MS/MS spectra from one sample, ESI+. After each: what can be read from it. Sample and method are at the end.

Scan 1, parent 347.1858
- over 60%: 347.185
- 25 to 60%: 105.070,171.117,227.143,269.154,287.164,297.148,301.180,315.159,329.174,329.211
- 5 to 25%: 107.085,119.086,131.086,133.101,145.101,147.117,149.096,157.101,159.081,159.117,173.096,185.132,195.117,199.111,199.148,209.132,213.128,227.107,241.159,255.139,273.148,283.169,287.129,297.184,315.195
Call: The ion is C20H27O5+. (p = 1.00). RT = 574 s.
Annotated peaks: 347.185 precursor; 329.174 C20H25O4+ (H2O lost); 315.159 C19H23O4+ (CH4O lost); 301.180 C19H25O3+ (CH2O2 lost); 297.148 C19H21O3+ (CH6O2 lost); 287.164 C18H23O3+ (C2H4O2 lost); 287.129 C17H19O4+ (C3H8O lost); 283.169 C19H23O2+ (CH2O2 + H2O lost); 273.148 C17H21O3+ (C3H6O2 lost); 269.154 C18H21O2+ (C2H6O3 lost); 255.139 C17H19O2+ (C3H8O3 lost); 241.159 C17H21O+ (C3H6O4 lost); 227.143 C16H19O+ (C4H8O4 lost); 227.107 C15H15O2+ (C5H12O3 lost); 213.128 C15H17O+ (C5H10O4 lost); 209.132 C16H17+ (C4H10O5 lost); 199.148 C15H19+ (C5H8O5 lost); 199.111 C14H15O+ (C6H12O4 lost); 195.117 C15H15+ (C5H12O5 lost); 185.132 C14H17+ (C6H10O5 lost); 173.096 C12H13O+ (C8H14O4 lost); 171.117 C13H15+ (C7H12O5 lost); 159.117 C12H15+ (C8H12O5 lost); 159.081 C11H11O+ (C9H16O4 lost); 157.101 C12H13+ (C8H14O5 lost); 149.096 C10H13O+ (C10H14O4 lost); 147.117 C11H15+; 145.101 C11H13+; 133.101 C10H13+; 131.086 C10H11+; 119.086 C9H11+; 107.085 C8H11+; 105.070 C8H9+

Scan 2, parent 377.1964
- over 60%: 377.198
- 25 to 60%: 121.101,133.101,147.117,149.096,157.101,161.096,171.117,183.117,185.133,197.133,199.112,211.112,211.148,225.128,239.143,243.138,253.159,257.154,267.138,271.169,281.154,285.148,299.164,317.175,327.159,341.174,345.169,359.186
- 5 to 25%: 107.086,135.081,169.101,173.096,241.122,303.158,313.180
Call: The ion is C21H29O6+. Likely class: Prenol lipids. (p = 1.00). RT = 574 s.
Annotated peaks: 377.198 precursor; 359.186 C21H27O5+ (H2O lost); 345.169 C20H25O5+ (CH4O lost); 341.174 C21H25O4+ (2 H2O lost); 327.159 C20H23O4+ (CH6O2 lost); 317.175 C19H25O4+ (C2H4O2 lost); 313.180 C20H25O3+ (CH2O2 + H2O lost); 303.158 C18H23O4+ (C3H6O2 lost); 299.164 C19H23O3+ (C2H6O3 lost); 285.148 C18H21O3+ (C3H8O3 lost); 281.154 C19H21O2+ (C2H8O4 lost); 271.169 C18H23O2+ (C3H6O4 lost); 267.138 C18H19O2+ (C3H10O4 lost); 257.154 C17H21O2+ (C4H8O4 lost); 253.159 C18H21O+ (C3H8O5 lost); 243.138 C16H19O2+ (C5H10O4 lost); 241.122 C16H17O2+ (C5H12O4 lost); 239.143 C17H19O+ (C4H10O5 lost); 225.128 C16H17O+ (C5H12O5 lost); 211.148 C16H19+ (C5H10O6 lost); 211.112 C15H15O+ (C6H14O5 lost); 199.112 C14H15O+ (C7H14O5 lost); 197.133 C15H17+ (C6H12O6 lost); 185.133 C14H17+ (C7H12O6 lost); 183.117 C14H15+ (C7H14O6 lost); 173.096 C12H13O+; 171.117 C13H15+; 169.101 C13H13+; 161.096 C11H13O+; 157.101 C12H13+; 149.096 C10H13O+; 147.117 C11H15+; 135.081 C9H11O+; 133.101 C10H13+; 121.101 C9H13+; 107.086 C8H11+

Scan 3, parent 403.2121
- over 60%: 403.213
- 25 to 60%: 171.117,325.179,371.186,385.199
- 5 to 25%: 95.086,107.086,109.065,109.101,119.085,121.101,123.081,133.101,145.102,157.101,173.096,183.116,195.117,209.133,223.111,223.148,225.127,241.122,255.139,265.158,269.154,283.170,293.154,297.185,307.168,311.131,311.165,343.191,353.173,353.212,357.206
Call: The ion is C23H31O6+. (p = 0.98). RT = 578 s.
Annotated peaks: 403.213 precursor; 385.199 C23H29O5+ (H2O lost); 371.186 C22H27O5+ (CH4O lost); 357.206 C22H29O4+ (CH2O2 lost); 343.191 C21H27O4+ (C2H4O2 lost); 325.179 C21H25O3+ (C2H6O3 lost); 311.165 C20H23O3+ (C3H8O3 lost); 307.168 C21H23O2+ (C2H8O4 lost); 297.185 C20H25O2+ (C3H6O4 lost); 293.154 C20H21O2+ (C3H10O4 lost); 283.170 C19H23O2+ (C4H8O4 lost); 269.154 C18H21O2+ (C5H10O4 lost); 265.158 C19H21O+ (C4H10O5 lost); 255.139 C17H19O2+ (C6H12O4 lost); 241.122 C16H17O2+ (C7H14O4 lost); 225.127 C16H17O+ (C7H14O5 lost); 223.148 C17H19+ (C6H12O6 lost); 223.111 C16H15O+ (C7H16O5 lost); 209.133 C16H17+ (C7H14O6 lost); 195.117 C15H15+; 183.116 C14H15+; 173.096 C12H13O+; 171.117 C13H15+; 157.101 C12H13+; 145.102 C11H13+; 133.101 C10H13+; 123.081 C8H11O+; 121.101 C9H13+; 119.085 C9H11+; 109.101 C8H13+; 109.065 C7H9O+; 107.086 C8H11+; 95.086 C7H11+

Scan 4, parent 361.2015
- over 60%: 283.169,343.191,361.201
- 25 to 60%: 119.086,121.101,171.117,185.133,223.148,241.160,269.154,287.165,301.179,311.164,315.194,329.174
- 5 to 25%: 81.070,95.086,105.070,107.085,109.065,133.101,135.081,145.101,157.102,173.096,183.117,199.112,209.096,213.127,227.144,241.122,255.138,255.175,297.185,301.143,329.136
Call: The ion is C21H29O5+. (p = 1.00). RT = 579 s.
Annotated peaks: 361.201 precursor; 343.191 C21H27O4+ (H2O lost); 329.174 C20H25O4+ (CH4O lost); 315.194 C20H27O3+ (CH2O2 lost); 311.164 C20H23O3+ (CH6O2 lost); 301.179 C19H25O3+ (C2H4O2 lost); 301.143 C18H21O4+ (C3H8O lost); 297.185 C20H25O2+ (CH2O2 + H2O lost); 287.165 C18H23O3+ (C3H6O2 lost); 283.169 C19H23O2+ (C2H6O3 lost); 269.154 C18H21O2+ (C3H8O3 lost); 255.175 C18H23O+ (C3H6O4 lost); 255.138 C17H19O2+ (C4H10O3 lost); 241.160 C17H21O+ (C4H8O4 lost); 241.122 C16H17O2+ (C5H12O3 lost); 227.144 C16H19O+ (C5H10O4 lost); 223.148 C17H19+ (C4H10O5 lost); 213.127 C15H17O+ (C6H12O4 lost); 199.112 C14H15O+ (C7H14O4 lost); 185.133 C14H17+ (C7H12O5 lost); 183.117 C14H15+ (C7H14O5 lost); 173.096 C12H13O+ (C9H16O4 lost); 171.117 C13H15+ (C8H14O5 lost); 157.102 C12H13+; 145.101 C11H13+; 135.081 C9H11O+; 133.101 C10H13+; 121.101 C9H13+; 119.086 C9H11+; 109.065 C7H9O+; 107.085 C8H11+; 105.070 C8H9+; 95.086 C7H11+; 81.070 C6H9+

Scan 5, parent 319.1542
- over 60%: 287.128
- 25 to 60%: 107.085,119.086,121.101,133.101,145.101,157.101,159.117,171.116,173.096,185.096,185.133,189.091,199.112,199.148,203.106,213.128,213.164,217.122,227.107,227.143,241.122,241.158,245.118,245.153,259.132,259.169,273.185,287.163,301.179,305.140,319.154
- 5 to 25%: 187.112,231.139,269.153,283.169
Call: The ion is C18H23O5+. (p = 1.00). RT = 580 s.
Annotated peaks: 319.154 precursor; 287.128 C17H19O4+ (CH4O lost); 259.132 C16H19O3+ (C2H4O2 lost); 245.153 C16H21O2+ (C2H2O3 lost); 245.118 C15H17O3+ (C3H6O2 lost); 241.158 C17H21O+ (CH2O4 lost); 241.122 C16H17O2+ (C2H6O3 lost); 231.139 C15H19O2+ (C3H4O3 lost); 227.143 C16H19O+ (C2H4O4 lost); 227.107 C15H15O2+ (C3H8O3 lost); 217.122 C14H17O2+ (C4H6O3 lost); 213.164 C16H21+ (C2H2O5 lost); 213.128 C15H17O+ (C3H6O4 lost); 203.106 C13H15O2+ (C5H8O3 lost); 199.148 C15H19+ (C3H4O5 lost); 199.112 C14H15O+ (C4H8O4 lost); 189.091 C12H13O2+ (C6H10O3 lost); 187.112 C13H15O+ (C5H8O4 lost); 185.133 C14H17+ (C4H6O5 lost); 185.096 C13H13O+ (C5H10O4 lost); 173.096 C12H13O+ (C6H10O4 lost); 171.116 C13H15+ (C5H8O5 lost); 159.117 C12H15+ (C6H8O5 lost); 157.101 C12H13+ (C6H10O5 lost); 145.101 C11H13+ (C7H10O5 lost); 133.101 C10H13+ (C8H10O5 lost); 121.101 C9H13+ (C9H10O5 lost); 119.086 C9H11+; 107.085 C8H11+

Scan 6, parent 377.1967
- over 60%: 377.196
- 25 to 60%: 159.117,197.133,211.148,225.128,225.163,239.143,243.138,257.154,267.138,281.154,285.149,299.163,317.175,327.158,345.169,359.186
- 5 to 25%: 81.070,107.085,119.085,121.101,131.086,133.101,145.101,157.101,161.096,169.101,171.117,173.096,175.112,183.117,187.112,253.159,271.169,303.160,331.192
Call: Ion C21H29O6+, likely [M+H]+ of C21H28O6; structure open. Likely class: Prenol lipids. (p = 0.85). RT = 580 s.
Annotated peaks: 377.196 precursor; 359.186 C21H27O5+ (H2O lost); 345.169 C20H25O5+ (CH4O lost); 331.192 C20H27O4+ (CH2O2 lost); 327.158 C20H23O4+ (CH6O2 lost); 317.175 C19H25O4+ (C2H4O2 lost); 303.160 C18H23O4+ (C3H6O2 lost); 299.163 C19H23O3+ (C2H6O3 lost); 285.149 C18H21O3+ (C3H8O3 lost); 281.154 C19H21O2+ (C2H8O4 lost); 271.169 C18H23O2+ (C3H6O4 lost); 267.138 C18H19O2+ (C3H10O4 lost); 257.154 C17H21O2+ (C4H8O4 lost); 253.159 C18H21O+ (C3H8O5 lost); 243.138 C16H19O2+ (C5H10O4 lost); 239.143 C17H19O+ (C4H10O5 lost); 225.163 C17H21+ (C4H8O6 lost); 225.128 C16H17O+ (C5H12O5 lost); 211.148 C16H19+ (C5H10O6 lost); 197.133 C15H17+ (C6H12O6 lost); 187.112 C13H15O+ (C8H14O5 lost); 183.117 C14H15+ (C7H14O6 lost); 175.112 C12H15O+; 173.096 C12H13O+; 171.117 C13H15+; 169.101 C13H13+; 161.096 C11H13O+; 159.117 C12H15+; 157.101 C12H13+; 145.101 C11H13+; 133.101 C10H13+; 131.086 C10H11+; 121.101 C9H13+; 119.085 C9H11+; 107.085 C8H11+; 81.070 C6H9+

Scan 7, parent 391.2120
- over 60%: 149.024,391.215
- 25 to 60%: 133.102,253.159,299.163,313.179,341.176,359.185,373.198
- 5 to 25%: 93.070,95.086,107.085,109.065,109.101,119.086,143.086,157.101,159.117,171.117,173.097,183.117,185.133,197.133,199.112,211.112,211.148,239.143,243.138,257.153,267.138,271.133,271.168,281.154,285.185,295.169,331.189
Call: Not annotated. RT = 581 s

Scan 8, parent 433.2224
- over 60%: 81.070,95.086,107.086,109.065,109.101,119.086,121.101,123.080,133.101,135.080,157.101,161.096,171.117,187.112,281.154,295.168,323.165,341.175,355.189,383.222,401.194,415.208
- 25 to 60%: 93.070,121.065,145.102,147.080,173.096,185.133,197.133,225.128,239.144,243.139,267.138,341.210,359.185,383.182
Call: Unassigned. RT = 582 s

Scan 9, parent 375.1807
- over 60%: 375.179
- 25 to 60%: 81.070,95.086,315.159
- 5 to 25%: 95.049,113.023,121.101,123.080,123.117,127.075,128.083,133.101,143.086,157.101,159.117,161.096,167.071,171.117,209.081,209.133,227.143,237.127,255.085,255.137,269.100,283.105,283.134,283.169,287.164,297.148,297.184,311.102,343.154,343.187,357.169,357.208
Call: The ion is C21H27O6+. (p = 0.98). RT = 582 s.
Annotated peaks: 375.179 precursor; 357.169 C21H25O5+ (H2O lost); 343.154 C20H23O5+ (CH4O lost); 315.159 C19H23O4+ (C2H4O2 lost); 297.184 C20H25O2+ (CH2O4 lost); 297.148 C19H21O3+ (C2H6O3 lost); 287.164 C18H23O3+ (C3H4O3 lost); 283.169 C19H23O2+ (C2H4O4 lost); 283.134 C18H19O3+ (C3H8O3 lost); 255.137 C17H19O2+ (C4H8O4 lost); 237.127 C17H17O+ (C4H10O5 lost); 227.143 C16H19O+ (C5H8O5 lost); 209.133 C16H17+ (C5H10O6 lost); 209.081 C11H13O4+ (C10H14O2 lost); 171.117 C13H15+; 167.071 C9H11O3+; 161.096 C11H13O+; 159.117 C12H15+; 157.101 C12H13+; 143.086 C11H11+; 133.101 C10H13+; 127.075 C7H11O2+; 123.117 C9H15+; 123.080 C8H11O+; 121.101 C9H13+; 113.023 C5H5O3+; 95.086 C7H11+; 95.049 C6H7O+; 81.070 C6H9+

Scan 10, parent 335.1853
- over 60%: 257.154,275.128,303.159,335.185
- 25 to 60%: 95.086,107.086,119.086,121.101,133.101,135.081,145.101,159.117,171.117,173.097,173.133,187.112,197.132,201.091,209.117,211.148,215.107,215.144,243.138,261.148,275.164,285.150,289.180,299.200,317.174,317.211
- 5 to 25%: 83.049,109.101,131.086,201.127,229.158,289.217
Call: The ion is C19H27O5+. (p = 0.99). RT = 583 s.
Annotated peaks: 335.185 precursor; 317.174 C19H25O4+ (H2O lost); 303.159 C18H23O4+ (CH4O lost); 289.180 C18H25O3+ (CH2O2 lost); 285.150 C18H21O3+ (CH6O2 lost); 275.164 C17H23O3+ (C2H4O2 lost); 275.128 C16H19O4+ (C3H8O lost); 261.148 C16H21O3+ (C3H6O2 lost); 257.154 C17H21O2+ (C2H6O3 lost); 243.138 C16H19O2+ (C3H8O3 lost); 229.158 C16H21O+ (C3H6O4 lost); 215.144 C15H19O+ (C4H8O4 lost); 215.107 C14H15O2+ (C5H12O3 lost); 211.148 C16H19+ (C3H8O5 lost); 209.117 C12H17O3+ (C7H10O2 lost); 201.127 C14H17O+ (C5H10O4 lost); 201.091 C13H13O2+ (C6H14O3 lost); 197.132 C15H17+ (C4H10O5 lost); 187.112 C13H15O+ (C6H12O4 lost); 173.133 C13H17+ (C6H10O5 lost); 173.097 C12H13O+ (C7H14O4 lost); 171.117 C13H15+ (C6H12O5 lost); 159.117 C12H15+ (C7H12O5 lost); 145.101 C11H13+ (C8H14O5 lost); 135.081 C9H11O+; 133.101 C10H13+; 131.086 C10H11+; 121.101 C9H13+; 119.086 C9H11+; 109.101 C8H13+; 107.086 C8H11+; 95.086 C7H11+; 83.049 C5H7O+

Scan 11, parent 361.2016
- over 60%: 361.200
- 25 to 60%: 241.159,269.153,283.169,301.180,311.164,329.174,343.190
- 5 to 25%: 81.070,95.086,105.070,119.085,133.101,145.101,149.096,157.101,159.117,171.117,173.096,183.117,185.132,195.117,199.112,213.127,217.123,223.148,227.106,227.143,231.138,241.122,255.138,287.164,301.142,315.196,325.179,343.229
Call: The ion is C21H29O5+. (p = 1.00). RT = 586 s.
Annotated peaks: 361.200 precursor; 343.190 C21H27O4+ (H2O lost); 329.174 C20H25O4+ (CH4O lost); 325.179 C21H25O3+ (2 H2O lost); 315.196 C20H27O3+ (CH2O2 lost); 311.164 C20H23O3+ (CH6O2 lost); 301.180 C19H25O3+ (C2H4O2 lost); 287.164 C18H23O3+ (C3H6O2 lost); 283.169 C19H23O2+ (C2H6O3 lost); 269.153 C18H21O2+ (C3H8O3 lost); 255.138 C17H19O2+ (C4H10O3 lost); 241.159 C17H21O+ (C4H8O4 lost); 241.122 C16H17O2+ (C5H12O3 lost); 231.138 C15H19O2+ (C6H10O3 lost); 227.143 C16H19O+ (C5H10O4 lost); 227.106 C15H15O2+ (C6H14O3 lost); 223.148 C17H19+ (C4H10O5 lost); 217.123 C14H17O2+ (C7H12O3 lost); 213.127 C15H17O+ (C6H12O4 lost); 199.112 C14H15O+ (C7H14O4 lost); 195.117 C15H15+ (C6H14O5 lost); 185.132 C14H17+ (C7H12O5 lost); 183.117 C14H15+ (C7H14O5 lost); 173.096 C12H13O+ (C9H16O4 lost); 171.117 C13H15+ (C8H14O5 lost); 159.117 C12H15+; 157.101 C12H13+; 149.096 C10H13O+; 145.101 C11H13+; 133.101 C10H13+; 119.085 C9H11+; 105.070 C8H9+; 95.086 C7H11+; 81.070 C6H9+

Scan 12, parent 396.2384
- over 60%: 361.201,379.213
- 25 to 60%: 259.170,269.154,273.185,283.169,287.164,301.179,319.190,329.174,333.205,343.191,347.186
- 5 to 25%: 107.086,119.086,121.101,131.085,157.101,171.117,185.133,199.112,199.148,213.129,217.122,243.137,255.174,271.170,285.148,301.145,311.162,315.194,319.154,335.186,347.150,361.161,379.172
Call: Ion C21H34NO6+, likely [M+NH4]+ of C21H30O6; structure open. (p = 0.95). RT = 586 s.
Annotated peaks: 379.213 C21H31O6+ (NH3 lost); 361.201 C21H29O5+ (H2O + NH3 lost); 347.186 C20H27O5+ (CH7NO lost); 343.191 C21H27O4+ (2 H2O + NH3 lost); 335.186 C19H27O5+ (C2H7NO lost); 333.205 C20H29O4+ (CH5NO2 lost); 329.174 C20H25O4+ (CH9NO2 lost); 319.190 C19H27O4+ (C2H7NO2 lost); 319.154 C18H23O5+ (C3H11NO lost); 301.179 C19H25O3+ (C2H9NO3 lost); 301.145 C18H21O4+ (C3H13NO2 lost); 287.164 C18H23O3+ (C3H11NO3 lost); 285.148 C18H21O3+ (C3H13NO3 lost); 283.169 C19H23O2+ (C2H11NO4 lost); 273.185 C18H25O2+ (C3H9NO4 lost); 271.170 C18H23O2+ (C3H11NO4 lost); 269.154 C18H21O2+ (C3H13NO4 lost); 259.170 C17H23O2+ (C4H11NO4 lost); 255.174 C18H23O+ (C3H11NO5 lost); 217.122 C14H17O2+ (C7H17NO4 lost); 199.148 C15H19+ (C6H15NO6 lost); 199.112 C14H15O+ (C7H19NO5 lost); 185.133 C14H17+; 171.117 C13H15+; 157.101 C12H13+; 131.085 C10H11+; 121.101 C9H13+; 119.086 C9H11+; 107.086 C8H11+

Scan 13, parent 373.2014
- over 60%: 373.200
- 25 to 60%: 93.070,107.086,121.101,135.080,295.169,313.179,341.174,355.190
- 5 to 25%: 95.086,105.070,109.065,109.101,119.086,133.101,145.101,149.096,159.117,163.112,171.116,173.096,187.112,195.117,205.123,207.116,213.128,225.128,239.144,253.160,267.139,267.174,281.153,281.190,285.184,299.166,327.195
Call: The ion is C22H29O5+. (p = 1.00). RT = 586 s.
Annotated peaks: 373.200 precursor; 355.190 C22H27O4+ (H2O lost); 341.174 C21H25O4+ (CH4O lost); 327.195 C21H27O3+ (CH2O2 lost); 313.179 C20H25O3+ (C2H4O2 lost); 299.166 C19H23O3+ (C3H6O2 lost); 295.169 C20H23O2+ (C2H6O3 lost); 285.184 C19H25O2+ (C3H4O3 lost); 281.190 C20H25O+ (C2H4O4 lost); 281.153 C19H21O2+ (C3H8O3 lost); 267.174 C19H23O+ (C3H6O4 lost); 267.139 C18H19O2+ (C4H10O3 lost); 253.160 C18H21O+ (C4H8O4 lost); 239.144 C17H19O+ (C5H10O4 lost); 225.128 C16H17O+ (C6H12O4 lost); 213.128 C15H17O+ (C7H12O4 lost); 207.116 C16H15+ (C6H14O5 lost); 205.123 C13H17O2+ (C9H12O3 lost); 195.117 C15H15+ (C7H14O5 lost); 187.112 C13H15O+ (C9H14O4 lost); 173.096 C12H13O+; 171.116 C13H15+; 163.112 C11H15O+; 159.117 C12H15+; 149.096 C10H13O+; 145.101 C11H13+; 135.080 C9H11O+; 133.101 C10H13+; 121.101 C9H13+; 119.086 C9H11+; 109.101 C8H13+; 109.065 C7H9O+; 107.086 C8H11+; 105.070 C8H9+; 95.086 C7H11+; 93.070 C7H9+

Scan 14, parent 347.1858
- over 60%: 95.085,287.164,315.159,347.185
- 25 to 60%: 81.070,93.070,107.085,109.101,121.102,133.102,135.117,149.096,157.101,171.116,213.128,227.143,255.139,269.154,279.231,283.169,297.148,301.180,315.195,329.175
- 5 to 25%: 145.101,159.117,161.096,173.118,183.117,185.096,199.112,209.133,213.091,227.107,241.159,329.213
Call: The ion is C20H27O5+. (p = 1.00) May be an in-source fragment of scan 12. RT = 588 s.
Annotated peaks: 347.185 precursor; 329.175 C20H25O4+ (H2O lost); 315.159 C19H23O4+ (CH4O lost); 301.180 C19H25O3+ (CH2O2 lost); 297.148 C19H21O3+ (CH6O2 lost); 287.164 C18H23O3+ (C2H4O2 lost); 283.169 C19H23O2+ (CH2O2 + H2O lost); 269.154 C18H21O2+ (C2H6O3 lost); 255.139 C17H19O2+ (C3H8O3 lost); 241.159 C17H21O+ (C3H6O4 lost); 227.143 C16H19O+ (C4H8O4 lost); 227.107 C15H15O2+ (C5H12O3 lost); 213.128 C15H17O+ (C5H10O4 lost); 213.091 C14H13O2+ (C6H14O3 lost); 209.133 C16H17+ (C4H10O5 lost); 199.112 C14H15O+ (C6H12O4 lost); 185.096 C13H13O+ (C7H14O4 lost); 183.117 C14H15+ (C6H12O5 lost); 173.118 C9H17O3+ (C11H10O2 lost); 171.116 C13H15+ (C7H12O5 lost); 161.096 C11H13O+ (C9H14O4 lost); 159.117 C12H15+ (C8H12O5 lost); 157.101 C12H13+ (C8H14O5 lost); 149.096 C10H13O+ (C10H14O4 lost); 145.101 C11H13+; 135.117 C10H15+; 133.102 C10H13+; 121.102 C9H13+; 109.101 C8H13+; 107.085 C8H11+; 95.085 C7H11+; 93.070 C7H9+; 81.070 C6H9+

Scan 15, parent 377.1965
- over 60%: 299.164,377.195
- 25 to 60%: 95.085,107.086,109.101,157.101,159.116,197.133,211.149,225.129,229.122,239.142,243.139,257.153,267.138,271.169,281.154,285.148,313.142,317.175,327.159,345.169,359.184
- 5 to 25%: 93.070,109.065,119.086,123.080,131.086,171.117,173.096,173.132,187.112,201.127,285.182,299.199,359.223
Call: Ion C21H29O6+, likely [M+H]+ of C21H28O6; structure open. Likely class: Prenol lipids. (p = 0.85). RT = 590 s.
Annotated peaks: 377.195 precursor; 359.184 C21H27O5+ (H2O lost); 345.169 C20H25O5+ (CH4O lost); 327.159 C20H23O4+ (CH6O2 lost); 317.175 C19H25O4+ (C2H4O2 lost); 313.142 C19H21O4+ (C2H8O2 lost); 299.199 C20H27O2+ (CH2O4 lost); 299.164 C19H23O3+ (C2H6O3 lost); 285.148 C18H21O3+ (C3H8O3 lost); 281.154 C19H21O2+ (C2H8O4 lost); 271.169 C18H23O2+ (C3H6O4 lost); 267.138 C18H19O2+ (C3H10O4 lost); 257.153 C17H21O2+ (C4H8O4 lost); 243.139 C16H19O2+ (C5H10O4 lost); 239.142 C17H19O+ (C4H10O5 lost); 229.122 C15H17O2+ (C6H12O4 lost); 225.129 C16H17O+ (C5H12O5 lost); 211.149 C16H19+ (C5H10O6 lost); 201.127 C14H17O+ (C7H12O5 lost); 197.133 C15H17+ (C6H12O6 lost); 187.112 C13H15O+ (C8H14O5 lost); 173.132 C13H17+; 173.096 C12H13O+; 171.117 C13H15+; 159.116 C12H15+; 157.101 C12H13+; 131.086 C10H11+; 123.080 C8H11O+; 119.086 C9H11+; 109.101 C8H13+; 109.065 C7H9O+; 107.086 C8H11+; 95.085 C7H11+; 93.070 C7H9+

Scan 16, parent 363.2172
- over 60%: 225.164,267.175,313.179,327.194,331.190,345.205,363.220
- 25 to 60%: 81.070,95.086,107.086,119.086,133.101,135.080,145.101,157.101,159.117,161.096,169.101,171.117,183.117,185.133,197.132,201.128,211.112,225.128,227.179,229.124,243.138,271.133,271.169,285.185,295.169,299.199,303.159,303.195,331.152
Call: Not annotated. RT = 592 s

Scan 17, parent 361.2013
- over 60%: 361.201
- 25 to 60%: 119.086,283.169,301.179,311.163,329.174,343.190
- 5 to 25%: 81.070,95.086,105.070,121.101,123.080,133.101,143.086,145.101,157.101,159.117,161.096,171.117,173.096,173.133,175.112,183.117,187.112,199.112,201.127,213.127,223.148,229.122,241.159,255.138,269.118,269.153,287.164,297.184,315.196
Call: The ion is C21H29O5+. (p = 1.00). RT = 593 s.
Annotated peaks: 361.201 precursor; 343.190 C21H27O4+ (H2O lost); 329.174 C20H25O4+ (CH4O lost); 315.196 C20H27O3+ (CH2O2 lost); 311.163 C20H23O3+ (CH6O2 lost); 301.179 C19H25O3+ (C2H4O2 lost); 297.184 C20H25O2+ (CH2O2 + H2O lost); 287.164 C18H23O3+ (C3H6O2 lost); 283.169 C19H23O2+ (C2H6O3 lost); 269.153 C18H21O2+ (C3H8O3 lost); 255.138 C17H19O2+ (C4H10O3 lost); 241.159 C17H21O+ (C4H8O4 lost); 229.122 C15H17O2+ (C6H12O3 lost); 223.148 C17H19+ (C4H10O5 lost); 213.127 C15H17O+ (C6H12O4 lost); 201.127 C14H17O+ (C7H12O4 lost); 199.112 C14H15O+ (C7H14O4 lost); 187.112 C13H15O+ (C8H14O4 lost); 183.117 C14H15+ (C7H14O5 lost); 175.112 C12H15O+ (C9H14O4 lost); 173.133 C13H17+ (C8H12O5 lost); 173.096 C12H13O+ (C9H16O4 lost); 171.117 C13H15+ (C8H14O5 lost); 161.096 C11H13O+; 159.117 C12H15+; 157.101 C12H13+; 145.101 C11H13+; 143.086 C11H11+; 133.101 C10H13+; 123.080 C8H11O+; 121.101 C9H13+; 119.086 C9H11+; 105.070 C8H9+; 95.086 C7H11+; 81.070 C6H9+

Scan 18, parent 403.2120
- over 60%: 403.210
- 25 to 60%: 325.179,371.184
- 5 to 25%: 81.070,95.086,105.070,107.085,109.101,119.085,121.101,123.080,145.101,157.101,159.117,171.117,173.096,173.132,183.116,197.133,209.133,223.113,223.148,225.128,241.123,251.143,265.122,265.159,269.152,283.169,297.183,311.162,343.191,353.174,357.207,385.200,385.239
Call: The ion is C23H31O6+. (p = 0.98). RT = 593 s.
Annotated peaks: 403.210 precursor; 385.200 C23H29O5+ (H2O lost); 371.184 C22H27O5+ (CH4O lost); 357.207 C22H29O4+ (CH2O2 lost); 353.174 C22H25O4+ (CH6O2 lost); 343.191 C21H27O4+ (C2H4O2 lost); 325.179 C21H25O3+ (C2H6O3 lost); 283.169 C19H23O2+ (C4H8O4 lost); 265.159 C19H21O+ (C4H10O5 lost); 251.143 C18H19O+ (C5H12O5 lost); 241.123 C16H17O2+ (C7H14O4 lost); 225.128 C16H17O+ (C7H14O5 lost); 223.148 C17H19+ (C6H12O6 lost); 223.113 C16H15O+ (C7H16O5 lost); 209.133 C16H17+ (C7H14O6 lost); 197.133 C15H17+; 183.116 C14H15+; 173.132 C13H17+; 173.096 C12H13O+; 171.117 C13H15+; 159.117 C12H15+; 157.101 C12H13+; 145.101 C11H13+; 123.080 C8H11O+; 121.101 C9H13+; 119.085 C9H11+; 109.101 C8H13+; 107.085 C8H11+; 105.070 C8H9+; 95.086 C7H11+; 81.070 C6H9+

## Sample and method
Source given for the study: environmental samples
Mass spectrometer: Q Exactive
Preparation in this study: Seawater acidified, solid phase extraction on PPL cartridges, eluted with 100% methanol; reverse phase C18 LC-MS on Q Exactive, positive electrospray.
Sample metadata: extract: solid phase extraction (PPL), methanol; material: dissolved organic matter from seawater (PPL extract); method: C18 reverse phase, Q Exactive, positive ESI
Project: Lab ETNP 2017 and 2018
Repository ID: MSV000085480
